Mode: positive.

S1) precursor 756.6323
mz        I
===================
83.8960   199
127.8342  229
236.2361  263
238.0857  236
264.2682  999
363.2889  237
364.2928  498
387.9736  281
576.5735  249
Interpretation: [M+H]+ of HexCer 18:1;O2/20:0, C44H85NO8 (rule-based lipid annotation). Double-bond positions are not determined.
Peak formulas, by exact mass: 236.2361 C16H30N+; 264.2682 C18H34N+; 363.2889 C23H39O3+

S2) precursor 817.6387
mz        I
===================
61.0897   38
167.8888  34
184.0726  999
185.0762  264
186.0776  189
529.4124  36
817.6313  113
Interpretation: No annotation.

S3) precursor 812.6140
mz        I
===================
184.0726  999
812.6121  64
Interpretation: Lipid: PC 38:3 (C46H86NO8P, [M+H]+). Sum composition; the individual chains are not resolved.
Peak formulas, by exact mass: 184.0726 C5H15NO4P+; 812.6121 C46H87NO8P+ precursor

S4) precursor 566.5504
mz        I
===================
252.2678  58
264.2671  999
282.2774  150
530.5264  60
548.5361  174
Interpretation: Lipid: Cer 18:1;O2/18:0 (C36H71NO3, [M+H]+).
Peak formulas, by exact mass: 252.2678 C17H34N+; 264.2671 C18H34N+; 282.2774 C18H36NO+; 530.5264 C36H68NO+; 548.5361 C36H70NO2+

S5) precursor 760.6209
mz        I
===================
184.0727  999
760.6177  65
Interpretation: [M+H]+ of PC O-35:1, C43H86NO7P.
Peak formulas, by exact mass: 184.0727 C5H15NO4P+; 760.6177 C43H87NO7P+ precursor

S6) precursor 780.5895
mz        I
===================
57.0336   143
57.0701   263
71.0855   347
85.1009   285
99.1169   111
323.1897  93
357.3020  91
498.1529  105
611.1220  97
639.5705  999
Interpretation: Composition C45H83NO7P+; not identified further. Class: Glycerophospholipids.
Peak formulas, by exact mass: 57.0336 C3H5O+; 57.0701 C4H9+; 71.0855 C5H11+; 85.1009 C6H13+; 99.1169 C7H15+; 639.5705 C43H75O3+

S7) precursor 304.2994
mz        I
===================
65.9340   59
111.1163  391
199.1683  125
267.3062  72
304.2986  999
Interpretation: Composition C21H38N+; not identified further.
Peak formulas, by exact mass: 111.1163 C8H15+; 304.2986 C21H38N+ precursor

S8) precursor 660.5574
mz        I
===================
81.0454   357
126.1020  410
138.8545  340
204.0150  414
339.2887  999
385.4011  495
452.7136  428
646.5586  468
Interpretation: No annotation.

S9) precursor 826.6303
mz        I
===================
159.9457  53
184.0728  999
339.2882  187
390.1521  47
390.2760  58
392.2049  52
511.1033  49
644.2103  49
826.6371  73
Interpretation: Composition C47H89NO8P+; not identified further.
Peak formulas, by exact mass: 184.0728 C5H15NO4P+; 339.2882 C21H39O3+; 390.2760 C20H41NO4P+; 826.6371 C47H89NO8P+ precursor

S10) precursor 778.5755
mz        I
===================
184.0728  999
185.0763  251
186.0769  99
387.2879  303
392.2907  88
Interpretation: Composition C45H81NO7P+; not identified further.
Peak formulas, by exact mass: 184.0728 C5H15NO4P+; 387.2879 C25H39O3+; 392.2907 C20H43NO4P+

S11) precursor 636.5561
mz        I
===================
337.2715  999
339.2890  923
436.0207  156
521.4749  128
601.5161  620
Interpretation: [M+NH4]+ of DG 18:1_18:2, C39H70O5 (rule-based lipid annotation).
Peak formulas, by exact mass: 337.2715 C21H37O3+; 339.2890 C21H39O3+; 601.5161 C39H69O4+

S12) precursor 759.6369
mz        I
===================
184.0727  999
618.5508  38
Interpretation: [M+H]+ of SM 38:1;O2, C43H87N2O6P.
Peak formulas, by exact mass: 184.0727 C5H15NO4P+

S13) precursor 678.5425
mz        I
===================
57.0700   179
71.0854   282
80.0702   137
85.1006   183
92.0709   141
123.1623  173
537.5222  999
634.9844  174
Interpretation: Likely formula C37H76NO7P ([M+H]+, ion C37H77NO7P+). Class: Glycerophospholipids.
Peak formulas, by exact mass: 57.0700 C4H9+; 71.0854 C5H11+; 85.1006 C6H13+; 92.0709 C3H10NO2+; 537.5222 C35H69O3+

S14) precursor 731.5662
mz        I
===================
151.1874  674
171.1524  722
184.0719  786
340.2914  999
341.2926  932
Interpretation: No annotation.

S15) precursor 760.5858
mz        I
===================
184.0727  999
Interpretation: Likely formula C42H82NO8P ([M+H]+, ion C42H83NO8P+). Class: Glycerophospholipids.
Peak formulas, by exact mass: 184.0727 C5H15NO4P+

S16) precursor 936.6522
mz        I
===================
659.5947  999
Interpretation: [M+NH4]+ of PI 40:2, C49H91O13P (rule-based lipid annotation). Sum composition; the individual chains are not resolved.
Peak formulas, by exact mass: 659.5947 C43H79O4+

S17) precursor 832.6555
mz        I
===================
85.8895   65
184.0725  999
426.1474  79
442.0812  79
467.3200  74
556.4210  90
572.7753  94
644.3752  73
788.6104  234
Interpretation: Not annotated.

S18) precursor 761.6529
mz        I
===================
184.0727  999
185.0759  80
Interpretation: [M+H]+ of SM 38:0;O2, C43H89N2O6P.
Peak formulas, by exact mass: 184.0727 C5H15NO4P+

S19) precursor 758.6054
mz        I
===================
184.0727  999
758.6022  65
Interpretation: Likely formula C43H84NO7P ([M+H]+, ion C43H85NO7P+). Class: Glycerophospholipids.
Peak formulas, by exact mass: 184.0727 C5H15NO4P+; 758.6022 C43H85NO7P+ precursor

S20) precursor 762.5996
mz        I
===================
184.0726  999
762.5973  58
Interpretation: Likely formula C42H84NO8P ([M+H]+, ion C42H85NO8P+).
Peak formulas, by exact mass: 184.0726 C5H15NO4P+; 762.5973 C42H85NO8P+ precursor

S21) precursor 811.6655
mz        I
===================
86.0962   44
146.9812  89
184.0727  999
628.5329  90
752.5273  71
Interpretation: [M+H]+ of SM 42:3;O2, C47H91N2O6P.
Peak formulas, by exact mass: 86.0962 C5H12N+; 184.0727 C5H15NO4P+

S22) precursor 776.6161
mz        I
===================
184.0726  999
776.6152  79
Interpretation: [M+H]+ of PC 35:0, C43H86NO8P.
Peak formulas, by exact mass: 184.0726 C5H15NO4P+; 776.6152 C43H87NO8P+ precursor

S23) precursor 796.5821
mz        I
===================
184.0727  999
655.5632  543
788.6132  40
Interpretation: Composition C45H83NO8P+; not identified further.
Peak formulas, by exact mass: 184.0727 C5H15NO4P+; 655.5632 C43H75O4+

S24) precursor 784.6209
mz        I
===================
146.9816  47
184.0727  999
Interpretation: Likely formula C45H86NO7P ([M+H]+, ion C45H87NO7P+).
Peak formulas, by exact mass: 184.0727 C5H15NO4P+

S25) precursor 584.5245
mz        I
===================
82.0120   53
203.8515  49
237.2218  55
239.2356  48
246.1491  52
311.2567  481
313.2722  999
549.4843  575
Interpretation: Lipid: DG 16:0_16:1 (C35H66O5, [M+NH4]+). Double-bond positions are not determined.
Peak formulas, by exact mass: 239.2356 C16H31O+; 311.2567 C19H35O3+; 313.2722 C19H37O3+; 549.4843 C35H65O4+

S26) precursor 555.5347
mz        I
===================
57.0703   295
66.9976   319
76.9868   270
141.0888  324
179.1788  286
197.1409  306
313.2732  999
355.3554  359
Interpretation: Composition C35H71O4+; not identified further.
Peak formulas, by exact mass: 57.0703 C4H9+; 76.9868 CHO4+; 179.1788 C13H23+; 313.2732 C19H37O3+; 355.3554 C23H47O2+

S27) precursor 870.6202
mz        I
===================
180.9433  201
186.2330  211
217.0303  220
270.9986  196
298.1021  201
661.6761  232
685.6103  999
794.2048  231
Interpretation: PS 42:3, C48H88NO10P, [M+H]+; phosphatidylserine by its class-specific fragments. Sum composition; the individual chains are not resolved.
Peak formulas, by exact mass: 270.9986 C10H8O7P+; 685.6103 C45H81O4+

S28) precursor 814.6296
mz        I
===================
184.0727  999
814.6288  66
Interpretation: Likely formula C46H88NO8P ([M+H]+, ion C46H89NO8P+).
Peak formulas, by exact mass: 184.0727 C5H15NO4P+; 814.6288 C46H89NO8P+ precursor

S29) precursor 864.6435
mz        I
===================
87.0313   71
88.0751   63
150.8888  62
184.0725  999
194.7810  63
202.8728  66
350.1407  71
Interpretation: Level 3: PC 42:5 | C50H90NO8P | [M+H]+.
Peak formulas, by exact mass: 88.0751 C4H10NO+; 184.0725 C5H15NO4P+

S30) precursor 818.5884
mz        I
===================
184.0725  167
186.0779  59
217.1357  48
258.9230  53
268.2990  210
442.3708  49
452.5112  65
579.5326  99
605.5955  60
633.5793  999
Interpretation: Lipid: PS 38:1 (C44H84NO10P, [M+H]+). Only the total of carbons and double bonds is known.
Peak formulas, by exact mass: 268.2990 C18H38N+; 579.5326 C37H71O4+; 633.5793 C41H77O4+

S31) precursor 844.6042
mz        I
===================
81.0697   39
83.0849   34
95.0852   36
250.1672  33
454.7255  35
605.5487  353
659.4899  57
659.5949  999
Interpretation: Fragments are those of a phosphatidylserine. Mass fits PS 40:2, C46H86NO10P, as [M+H]+.
Peak formulas, by exact mass: 605.5487 C39H73O4+; 659.5949 C43H79O4+

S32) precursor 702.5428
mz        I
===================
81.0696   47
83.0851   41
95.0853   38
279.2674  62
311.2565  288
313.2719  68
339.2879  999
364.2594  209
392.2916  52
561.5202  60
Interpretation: Likely formula C39H76NO7P ([M+H]+, ion C39H77NO7P+). Class: Glycerophospholipids.
Peak formulas, by exact mass: 81.0696 C6H9+; 83.0851 C6H11+; 279.2674 C19H35O+; 311.2565 C19H35O3+; 313.2719 C19H37O3+; 339.2879 C21H39O3+; 364.2594 C18H39NO4P+; 392.2916 C20H43NO4P+; 561.5202 C37H69O3+

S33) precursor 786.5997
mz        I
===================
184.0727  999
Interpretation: Composition C44H85NO8P+; not identified further.
Peak formulas, by exact mass: 184.0727 C5H15NO4P+

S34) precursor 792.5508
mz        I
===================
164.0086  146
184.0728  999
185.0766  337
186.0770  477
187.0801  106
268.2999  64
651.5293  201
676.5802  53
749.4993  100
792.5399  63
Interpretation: Composition C43H80NNaO8P+; not identified further. Class: Glycerophospholipids. This ion alone may not settle the call.
Peak formulas, by exact mass: 164.0086 C2H8NNaO4P+; 268.2999 C18H38N+; 651.5293 C41H72NaO4+; 676.5802 C40H79NNaO5+; 792.5399 C43H80NNaO8P+ precursor

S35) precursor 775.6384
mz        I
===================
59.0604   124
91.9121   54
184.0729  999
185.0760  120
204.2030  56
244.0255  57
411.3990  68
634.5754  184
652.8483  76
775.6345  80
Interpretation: No confident match or formula.

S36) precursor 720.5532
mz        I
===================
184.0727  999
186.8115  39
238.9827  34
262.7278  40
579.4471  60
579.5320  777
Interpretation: Composition C39H79NO8P+; not identified further.
Peak formulas, by exact mass: 184.0727 C5H15NO4P+; 579.5320 C37H71O4+

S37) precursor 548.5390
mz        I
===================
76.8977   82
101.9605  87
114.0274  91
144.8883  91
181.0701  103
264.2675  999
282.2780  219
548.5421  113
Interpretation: Ion formula probably C36H70NO2+.
Peak formulas, by exact mass: 264.2675 C18H34N+; 282.2780 C18H36NO+; 548.5421 C36H70NO2+ precursor

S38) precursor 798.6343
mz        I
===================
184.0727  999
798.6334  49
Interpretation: Likely formula C46H88NO7P ([M+H]+, ion C46H89NO7P+).
Peak formulas, by exact mass: 184.0727 C5H15NO4P+; 798.6334 C46H89NO7P+ precursor

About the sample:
Source: Homo sapiens
MS platform: Thermo Q Exactive Orbitrap
Extract: butanol-methanol 1:1
Strain: CWR22res
Material: prostate cancer cells
Genotype: empty vector control
This injection: condition: CWR22res_EV; chromatography: Reversed phase; Acquity CSH C18 (100 x 2.1mm, 1.7um)
Study: THEM6-mediated lipid remodelling sustains stress resistance in cancer (Part 3)
Accession: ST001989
